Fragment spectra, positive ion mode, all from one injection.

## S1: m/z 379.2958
{"ions": {"379.296": [28, "precursor"],"362.289": 25,"361.285": [100, "C22H37N2O2+ (H2O lost)"],"345.262": 10,"344.259": [40, "C22H34NO2+ (H2O + NH3 lost)"],"290.212": [10, "C18H28NO2+ (C4H11NO lost)"],"273.185": 12,"255.175": 7,"245.190": [12, "C17H25O+"],"175.076": [10, "C11H11O2+"],"163.076": [10, "C10H11O2+"],"151.076": [8, "C9H11O2+"],"147.081": [12, "C10H11O+"],"123.117": [7, "C9H15+"],"109.101": [6, "C8H13+"],"81.070": [14, "C6H9+"],"72.081": [59, "C4H10N+"],"67.055": [14, "C5H7+"]}}
Annotation?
Ion C22H39N2O3+, likely [M+H]+ of C22H38N2O3; structure open. Eluted at 3.9 min.

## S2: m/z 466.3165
{"ions": {"414.300": 62,"413.288": 26,"412.285": [100, "C26H38NO3+ (3 H2O lost)"],"406.178": 31,"338.256": 25,"337.253": [80, "C24H33O+"],"319.242": [48, "C24H31+"],"297.124": 25,"285.124": 25,"213.164": [30, "C16H21+"],"209.133": [34, "C16H17+"],"159.117": [24, "C12H15+"],"158.081": [37, "C7H12NO3+"],"147.117": [29, "C11H15+"],"119.086": [26, "C9H11+"],"81.070": [46, "C6H9+"],"76.040": [53, "C2H6NO2+"],"74.060": 52}}
Identity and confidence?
C26H43NO6, [M+H]+: glycocholic acid or an isomer (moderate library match). CC(CCC(=O)NCC(=O)O)C1CCC2C3C(O)CC4CC(O)CCC4(C)C3CC(O)C12C. Compound class: Lipids and lipid-like molecules > Steroids and steroid derivatives. Eluted at 3.9 min.

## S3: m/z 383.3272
{"ions": {"366.320": 27,"365.317": [100, "C22H41N2O2+ (H2O lost)"],"349.293": 17,"348.290": [59, "C22H38NO2+ (H2O + NH3 lost)"],"147.117": [5, "C11H15+"],"135.117": [6, "C10H15+"],"133.101": [5, "C10H13+"],"121.101": [10, "C9H13+"],"109.101": [7, "C8H13+"],"107.086": [8, "C8H11+"],"95.086": [13, "C7H11+"],"93.070": [9, "C7H9+"],"81.070": [15, "C6H9+"],"79.054": [5, "C6H7+"],"72.081": [66, "C4H10N+"],"70.065": [18, "C4H8N+"],"67.055": [6, "C5H7+"],"55.055": [4, "C4H7+"]}}
Identity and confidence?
Ion C22H43N2O3+, likely [M+H]+ of C22H42N2O3; structure open. Eluted at 3.9 min.

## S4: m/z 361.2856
{"ions": {"361.285": [97, "precursor"],"345.262": 18,"344.259": [63, "C22H34NO2+ (NH3 lost)"],"273.185": [29, "C18H25O2+ (C4H12N2 lost)"],"255.175": 16,"245.190": [21, "C17H25O+"],"175.076": [22, "C11H11O2+"],"163.076": [25, "C10H11O2+"],"151.076": [20, "C9H11O2+"],"147.081": [27, "C10H11O+"],"135.081": [15, "C9H11O+"],"121.102": [20, "C9H13+"],"109.101": [16, "C8H13+"],"95.086": [23, "C7H11+"],"85.029": [14, "C4H5O2+"],"81.070": [37, "C6H9+"],"72.081": [100, "C4H10N+"],"67.055": [31, "C5H7+"]}}
Identity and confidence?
Ion formula C22H37N2O2+; adduct and structure open. Eluted at 3.9 min.

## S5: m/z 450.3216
{"ions": {"415.302": 22,"414.301": [100, "C26H40NO3+ (2 H2O lost)"],"339.268": [38, "C24H35O+"],"321.258": [31, "C24H33+"],"201.164": [34, "C15H21+"],"161.133": [27, "C12H17+"],"158.081": [29, "C7H12NO3+"],"147.117": [25, "C11H15+"],"135.117": [24, "C10H15+"],"133.101": [24, "C10H13+"],"121.102": [26, "C9H13+"],"119.086": [23, "C9H11+"],"109.101": [26, "C8H13+"],"95.086": [29, "C7H11+"],"85.065": [23, "C5H9O+"],"85.029": 25,"81.070": [32, "C6H9+"],"76.040": [63, "C2H6NO2+"]}}
Best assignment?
C26H43NO5, [M+H]+: Glycoursodeoxycholic acid or an isomer (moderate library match). CC(CCC(=O)NCC(=O)O)C1CCC2C3C(O)CC4CC(O)CCC4(C)C3CCC12C Ambiguous: glycodeoxycholic acid (CC(CCC(=O)NCC(=O)O)C1CCC2C3CCC4CC(O)CCC4(C)C3CC(O)C12C) fits too. Belongs to Lipids and lipid-like molecules / Steroids and steroid derivatives. Eluted at 4.0 min.

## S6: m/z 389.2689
{"ions": {"371.259": [38, "C24H35O3+ (H2O lost)"],"354.251": 30,"353.248": [100, "C24H33O2+ (2 H2O lost)"],"336.241": 17,"335.237": [69, "C24H31O+ (3 H2O lost)"],"317.227": [27, "C24H29+ (H8O4 lost)"],"307.242": [25, "C23H31+ (CH6O4 lost)"],"271.170": [23, "C18H23O2+"],"253.159": 18,"245.154": [19, "C16H21O2+"],"243.138": [28, "C16H19O2+"],"235.148": 17,"227.143": [15, "C16H19O+"],"209.133": [15, "C16H17+"],"197.133": [16, "C15H17+"],"149.024": [55, "C8H5O3+"],"145.102": [19, "C11H13+"],"95.086": [15, "C7H11+"]}}
What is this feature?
Ion formula C24H37O4+; adduct and structure open. Likely class: Steroids and steroid derivatives. Eluted at 4.0 min.

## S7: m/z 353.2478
{"ions": {"353.248": [100, "precursor"],"335.237": [37, "C24H31O+ (H2O lost)"],"317.227": [22, "C24H29+ (2 H2O lost)"],"307.242": [17, "C23H31+ (CH2O2 lost)"],"297.185": [18, "C20H25O2+ (C4H8 lost)"],"285.185": [14, "C19H25O2+ (C5H8 lost)"],"272.173": 11,"271.169": [49, "C18H23O2+ (C6H10 lost)"],"253.159": [35, "C18H21O+"],"245.154": [19, "C16H21O2+"],"243.138": [21, "C16H19O2+"],"235.148": [40, "C18H19+"],"227.143": [10, "C16H19O+"],"225.164": [15, "C17H21+"],"209.133": [11, "C16H17+"],"145.102": [11, "C11H13+"],"143.086": [15, "C11H11+"],"95.086": [12, "C7H11+"]}}
Best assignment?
Ion formula C24H33O2+; adduct and structure open. Likely class: Steroids and steroid derivatives. Eluted at 4.0 min.

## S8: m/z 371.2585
{"ions": {"371.258": [57, "precursor"],"355.264": 12,"354.251": 29,"353.248": [100, "C24H33O2+ (H2O lost)"],"336.240": 12,"335.237": [38, "C24H31O+ (2 H2O lost)"],"317.227": [12, "C24H29+ (3 H2O lost)"],"307.242": [20, "C23H31+ (CH2O2 + H2O lost)"],"245.154": [11, "C16H21O2+"],"243.138": [33, "C16H19O2+"],"227.143": [12, "C16H19O+"],"197.133": [14, "C15H17+"],"147.117": [15, "C11H15+"],"145.102": [15, "C11H13+"],"121.102": [11, "C9H13+"],"109.101": [11, "C8H13+"],"95.086": [12, "C7H11+"],"81.070": [14, "C6H9+"]}}
Best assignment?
Ion formula C24H35O3+; adduct and structure open. Likely class: Steroids and steroid derivatives. Eluted at 4.0 min.

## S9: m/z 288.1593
{"ions": {"288.160": [67, "precursor"],"226.180": 2,"204.074": 15,"203.071": [100, "C12H11O3+ (C5H11N lost)"],"188.047": 2,"175.076": [5, "C11H11O2+"],"171.044": 3,"160.052": 2,"152.107": 2,"143.049": 3,"138.064": 2,"137.060": [19, "C8H9O2+"],"115.054": 2,"112.076": [6, "C6H10NO+"],"95.086": 2,"86.097": 3,"84.081": [4, "C5H10N+"],"69.070": 4}}
What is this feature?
Ion formula C17H22NO3+; adduct and structure open. Likely class: Phenols. Eluted at 4.0 min.

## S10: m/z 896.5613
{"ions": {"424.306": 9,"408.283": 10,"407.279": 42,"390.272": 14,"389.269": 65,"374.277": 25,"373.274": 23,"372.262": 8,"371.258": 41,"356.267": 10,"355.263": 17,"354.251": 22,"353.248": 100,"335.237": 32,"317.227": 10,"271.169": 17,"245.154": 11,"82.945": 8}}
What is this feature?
No confident match or formula. Eluted at 4.0 min.

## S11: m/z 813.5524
{"ions": {"407.280": [14, "C24H39O5+"],"390.272": 10,"389.269": [41, "C24H37O4+"],"372.262": 12,"371.258": [39, "C24H35O3+"],"354.252": 21,"353.248": [100, "C24H33O2+"],"336.242": 8,"335.237": [36, "C24H31O+"],"317.227": [13, "C24H29+"],"307.243": [13, "C23H31+"],"271.170": [19, "C18H23O2+"],"253.159": [10, "C18H21O+"],"245.154": [9, "C16H21O2+"],"243.138": [17, "C16H19O2+"],"235.148": [8, "C18H19+"],"227.143": [5, "C16H19O+"],"199.149": [5, "C15H19+"]}}
Which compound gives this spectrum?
Ion formula C48H77O10+; adduct and structure open. Likely class: Steroids and steroid derivatives. Eluted at 4.0 min.

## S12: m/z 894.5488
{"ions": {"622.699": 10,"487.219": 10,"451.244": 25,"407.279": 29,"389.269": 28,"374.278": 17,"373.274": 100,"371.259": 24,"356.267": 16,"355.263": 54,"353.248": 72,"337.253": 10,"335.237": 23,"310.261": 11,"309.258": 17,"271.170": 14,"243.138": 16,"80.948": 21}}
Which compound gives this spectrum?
No annotation. Eluted at 4.1 min.

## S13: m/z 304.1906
{"ions": {"304.191": [75, "precursor"],"219.102": 3,"201.092": [11, "C13H13O2+"],"194.155": [7, "C12H20NO+"],"183.081": 3,"182.155": [25, "C11H20NO+"],"181.105": 5,"180.102": [14, "C10H14NO2+"],"173.096": [4, "C12H13O+"],"168.139": [4, "C10H18NO+"],"159.081": [4, "C11H11O+"],"123.044": [39, "C7H7O2+"],"112.076": [21, "C6H10NO+"],"87.100": 5,"86.097": [100, "C5H12N+"],"84.081": [6, "C5H10N+"],"81.070": 4,"69.070": [5, "C5H9+"]}}
What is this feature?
Ion formula C18H26NO3+; adduct and structure open. Eluted at 4.1 min.

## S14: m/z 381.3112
{"ions": {"381.311": [26, "precursor"],"364.305": 31,"363.301": [100, "C22H39N2O2+ (H2O lost)"],"347.278": 14,"346.275": [45, "C22H36NO2+ (H2O + NH3 lost)"],"293.231": 8,"292.227": [21, "C18H30NO2+ (C4H11NO lost)"],"275.201": 21,"257.190": 6,"247.206": [8, "C17H27O+"],"180.102": [6, "C10H14NO2+"],"175.112": [6, "C12H15O+"],"163.076": [16, "C10H11O2+"],"151.076": [17, "C9H11O2+"],"135.081": [6, "C9H11O+"],"83.086": [6, "C6H11+"],"72.081": [56, "C4H10N+"],"69.070": [19, "C5H9+"]}}
Best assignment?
Ion C22H41N2O3+, likely [M+H]+ of C22H40N2O3; structure open. Eluted at 4.1 min.

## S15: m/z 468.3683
{"ions": {"429.262": 93,"415.321": [41, "C27H43O3+ (2 H2O + NH3 lost)"],"398.314": 17,"397.311": [63, "C27H41O2+ (H9NO3 lost)"],"380.304": 24,"379.300": [100, "C27H39O+ (H11NO4 lost)"],"361.290": 22,"297.222": 32,"279.211": 17,"251.180": [33, "C19H23+"],"225.164": [20, "C17H21+"],"173.133": [19, "C13H17+"],"171.117": [26, "C13H15+"],"159.117": [20, "C12H15+"],"145.102": [41, "C11H13+"],"109.101": [49, "C8H13+"],"95.086": [21, "C7H11+"],"81.070": [34, "C6H9+"]}}
Best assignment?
Ion C27H50NO5+, likely [M+NH4]+ of C27H46O5; structure open. Likely class: Steroids and steroid derivatives. Eluted at 4.1 min.

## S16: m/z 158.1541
{"ions": {"158.154": [100, "precursor"],"131.975": 1,"128.951": 1,"125.003": 8,"116.107": 1,"114.091": 1,"113.964": 3,"106.992": 6,"103.095": 2,"102.092": [35, "C5H12NO+ (C4H8 lost)"],"98.097": [3, "C6H12N+ (C3H8O lost)"],"97.008": 4,"90.977": 1,"86.097": 1,"78.997": 1,"72.081": [6, "C4H10N+ (C5H10O lost)"],"70.065": [2, "C4H8N+ (C5H12O lost)"],"57.070": [8, "C4H9+"]}}
What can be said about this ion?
Ion formula C9H20NO+; adduct and structure open. Eluted at 4.1 min.

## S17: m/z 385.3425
{"ions": {"385.344": [40, "precursor"],"368.336": 28,"367.332": [100, "C22H43N2O2+ (H2O lost)"],"351.309": 21,"350.306": [86, "C22H40NO2+ (H2O + NH3 lost)"],"260.128": 22,"227.179": 18,"159.117": [16, "C12H15+"],"147.117": [18, "C11H15+"],"145.102": [18, "C11H13+"],"135.117": [21, "C10H15+"],"121.101": [24, "C9H13+"],"119.086": [17, "C9H11+"],"109.102": [17, "C8H13+"],"107.086": [26, "C8H11+"],"95.086": [31, "C7H11+"],"81.070": [28, "C6H9+"],"72.081": [64, "C4H10N+"]}}
Best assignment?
Ion C22H45N2O3+, likely [M+H]+ of C22H44N2O3; structure open. Eluted at 4.1 min.

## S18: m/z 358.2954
{"ions": {"341.289": 4,"340.285": [14, "C20H38NO3+ (H2O lost)"],"323.277": 18,"323.258": [5, "C20H35O3+ (H2O + NH3 lost)"],"322.274": [70, "C20H36NO2+ (2 H2O lost)"],"279.233": 4,"133.101": 3,"121.102": 4,"113.096": [4, "C7H13O+"],"109.101": [6, "C8H13+"],"99.080": [4, "C6H11O+"],"95.086": [11, "C7H11+"],"93.070": 3,"85.101": [5, "C6H13+"],"81.070": [11, "C6H9+"],"71.086": [4, "C5H11+"],"67.055": [7, "C5H7+"],"62.060": [100, "C2H8NO+"]}}
Identity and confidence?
Ion formula C20H40NO4+; adduct and structure open. Likely class: Organonitrogen compounds. Eluted at 4.2 min.

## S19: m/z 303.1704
{"ions": {"303.171": [4, "precursor"],"217.050": 1,"181.106": 12,"180.102": [100, "C10H14NO2+"],"176.043": 4,"175.039": [16, "C10H7O3+"],"138.092": 3,"136.113": 1,"125.080": 2,"124.076": [22, "C7H10NO+"],"120.081": 1,"112.076": 1,"86.097": 1,"69.070": 1}}
What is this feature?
Ion formula probably C17H23N2O3+. Eluted at 4.2 min.

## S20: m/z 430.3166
{"ions": {"430.317": [58, "precursor"],"288.225": 7,"287.222": [19, "C16H31O4+"],"223.206": [5, "C15H27O+"],"205.195": [5, "C15H25+"],"149.133": [5, "C11H17+"],"144.102": [10, "C7H14NO2+"],"135.117": [6, "C10H15+"],"121.101": [8, "C9H13+"],"109.101": [11, "C8H13+"],"107.086": [8, "C8H11+"],"95.086": [11, "C7H11+"],"86.032": 5,"85.029": [100, "C4H5O2+"],"81.070": [7, "C6H9+"],"69.070": [6, "C5H9+"],"67.055": [7, "C5H7+"],"60.081": [19, "C3H10N+"]}}
Identity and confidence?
[M+H]+ of CAR 16:1;O2, C23H43NO6 (rule-based lipid annotation). Eluted at 4.2 min.

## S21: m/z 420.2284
{"ions": {"304.174": 1,"303.171": [7, "C17H23N2O3+"],"297.151": 1,"296.148": 20,"295.144": [100, "C18H19N2O2+"],"292.174": 2,"291.171": [12, "C16H23N2O3+"],"280.121": 1,"277.134": 1,"235.123": 1,"181.106": 3,"180.102": [20, "C10H14NO2+"],"167.090": 6,"166.087": [63, "C9H12NO2+"],"164.071": 2,"131.069": 3,"130.066": [31, "C9H8N+"],"124.076": 3}}
What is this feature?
Ion formula probably C25H30N3O3+. Eluted at 4.2 min.

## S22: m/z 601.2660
{"ions": {"304.137": 2,"303.134": [13, "C16H19N2O4+"],"301.156": 5,"301.119": 1,"300.143": 22,"299.139": [100, "C17H19N2O3+"],"286.127": 4,"285.124": [14, "C16H17N2O3+"],"284.115": 1,"271.144": [4, "C16H19N2O2+"],"255.113": 2,"244.116": 1,"243.113": [5, "C14H15N2O2+"],"225.102": 1,"133.087": 1,"89.060": 1}}
What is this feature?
Ion formula C33H37N4O7+; adduct and structure open. Likely class: Tetrapyrroles and derivatives. Eluted at 4.2 min.

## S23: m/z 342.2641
{"ions": {"342.264": [39, "precursor"],"283.191": [11, "C16H27O4+ (C3H9N lost)"],"241.236": 10,"240.232": [100, "C15H30NO+"],"187.037": 3,"183.175": 2,"181.159": 4,"157.050": [4, "C7H9O4+"],"144.102": 2,"121.101": 2,"97.101": 3,"95.086": 3,"86.032": 4,"85.029": [86, "C4H5O2+"],"83.086": 2,"81.070": 3,"73.029": 2,"60.081": [8, "C3H10N+"]}}
Annotation?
[M+H]+ of CAR 12:1, C19H35NO4 (rule-based lipid annotation). Eluted at 4.2 min.

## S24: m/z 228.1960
{"ions": {"193.159": [29, "C13H21O+ (H2O + NH3 lost)"],"175.148": [73, "C13H19+ (2 H2O + NH3 lost)"],"151.148": [13, "C11H19+ (C2H7NO2 lost)"],"147.117": [19, "C11H15+ (C2H11NO2 lost)"],"133.102": [24, "C10H13+ (C3H13NO2 lost)"],"119.086": [22, "C9H11+"],"111.081": [17, "C7H11O+"],"109.101": [78, "C8H13+"],"107.086": [12, "C8H11+"],"100.112": [47, "C6H14N+"],"97.101": [28, "C7H13+"],"95.086": [100, "C7H11+"],"93.070": [13, "C7H9+"],"83.086": [48, "C6H11+"],"81.070": [48, "C6H9+"],"69.070": [24, "C5H9+"],"67.055": [38, "C5H7+"],"55.055": [24, "C4H7+"]}}
Annotation?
Ion formula C13H26NO2+; adduct and structure open. Likely class: Fatty Acyls. Eluted at 4.2 min.

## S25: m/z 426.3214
{"ions": {"374.277": 10,"373.274": [31, "C24H37O3+ (2 H2O + NH3 lost)"],"356.267": 29,"355.263": [100, "C24H35O2+ (H9NO3 lost)"],"337.253": [8, "C24H33O+ (H11NO4 lost)"],"319.242": 5,"245.154": 6,"241.195": 3,"227.180": [3, "C17H23+"],"227.143": [3, "C16H19O+"],"213.164": [7, "C16H21+"],"209.133": [3, "C16H17+"],"199.149": [4, "C15H19+"],"161.133": [3, "C12H17+"],"159.117": [5, "C12H15+"],"147.117": [3, "C11H15+"],"145.102": [4, "C11H13+"],"107.086": [3, "C8H11+"]}}
What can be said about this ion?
[M+NH4]+, C24H40O5, CC(CCC(=O)O)C1CCC2C3C(O)CC4CC(O)CCC4(C)C3CC(O)C12C, cholic acid [level 2]. Compound class: Steroids and steroid derivatives. Eluted at 4.2 min.

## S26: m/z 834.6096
{"ions": {"427.325": 3,"426.322": [12, "C24H44NO5+"],"391.285": 3,"374.277": 16,"373.274": [60, "C24H37O3+"],"356.267": 25,"355.263": [100, "C24H35O2+"],"337.253": [7, "C24H33O+"],"319.242": [5, "C24H31+"],"245.154": [5, "C16H21O2+"],"241.195": 2,"227.180": 2,"227.143": 3,"213.164": [4, "C16H21+"],"209.133": 2,"199.149": 2,"159.117": 3,"145.101": 2}}
Identity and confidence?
Ion formula C48H84NO10+; adduct and structure open. Eluted at 4.3 min.

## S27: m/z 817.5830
{"ions": {"374.277": 10,"373.274": [41, "C24H37O3+"],"356.267": 26,"355.263": [100, "C24H35O2+"],"337.253": [7, "C24H33O+"],"319.242": [6, "C24H31+"],"245.154": [6, "C16H21O2+"],"241.195": 3,"227.180": 3,"227.143": 4,"213.164": [7, "C16H21+"],"209.133": 3,"199.149": 4,"159.117": [5, "C12H15+"],"147.117": 3,"145.102": 4,"107.086": 3,"105.070": 3}}
What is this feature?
Ion formula C48H81O10+; adduct and structure open. Likely class: Steroids and steroid derivatives. Eluted at 4.3 min.
Ranked candidates for C24H40O5 [2M+H]+: 30% cholic acid, CC(CCC(=O)O)C1CCC2C3C(O)CC4CC(O)CCC4(C)C3CC(O)C12C; 70% other

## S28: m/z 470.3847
{"ions": {"431.278": 30,"417.338": [21, "C27H45O3+ (2 H2O + NH3 lost)"],"400.330": 37,"399.326": [100, "C27H43O2+ (H9NO3 lost)"],"382.319": 33,"381.315": [99, "C27H41O+ (H11NO4 lost)"],"363.305": 38,"355.264": 19,"253.196": [23, "C19H25+"],"213.165": [20, "C16H21+"],"159.117": [23, "C12H15+"],"145.102": [28, "C11H13+"],"127.112": [41, "C8H15O+"],"119.086": [19, "C9H11+"],"109.101": [52, "C8H13+"],"107.086": [21, "C8H11+"],"95.086": [30, "C7H11+"],"81.070": [27, "C6H9+"]}}
What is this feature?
Ion C27H52NO5+, likely [M+NH4]+ of C27H48O5; structure open. Likely class: Steroids and steroid derivatives. Eluted at 4.3 min.
Ranked candidates for C27H48O5 [M+NH4]+: 9% 5beta-Bufol, CC(CCCC(C)(O)CO)C1CCC2C3C(O)CC4CC(O)CCC4(C)C3CC(O)C12C; 6% 5alpha-cholestan-3beta,6alpha,8beta,15alpha,24S-triol, CC(C)C(O)CCC(C)C1CC(O)C2C1(C)CCC1C3(C)CCC(O)CC3C(O)CC12O; 85% other

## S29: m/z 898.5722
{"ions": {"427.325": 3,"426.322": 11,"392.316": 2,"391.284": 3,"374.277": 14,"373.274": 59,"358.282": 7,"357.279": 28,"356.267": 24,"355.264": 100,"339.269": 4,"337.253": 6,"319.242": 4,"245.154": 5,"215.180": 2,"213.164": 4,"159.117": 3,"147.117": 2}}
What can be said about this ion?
No confident match or formula. Eluted at 4.3 min.

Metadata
Organism: Homo sapiens
MS platform: Q Exactive
Preparation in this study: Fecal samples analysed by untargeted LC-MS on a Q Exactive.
Clinical group: inflammatory bowel disease
Material: feces
Data set: IBD Stool Samples Metabolomics
Keywords: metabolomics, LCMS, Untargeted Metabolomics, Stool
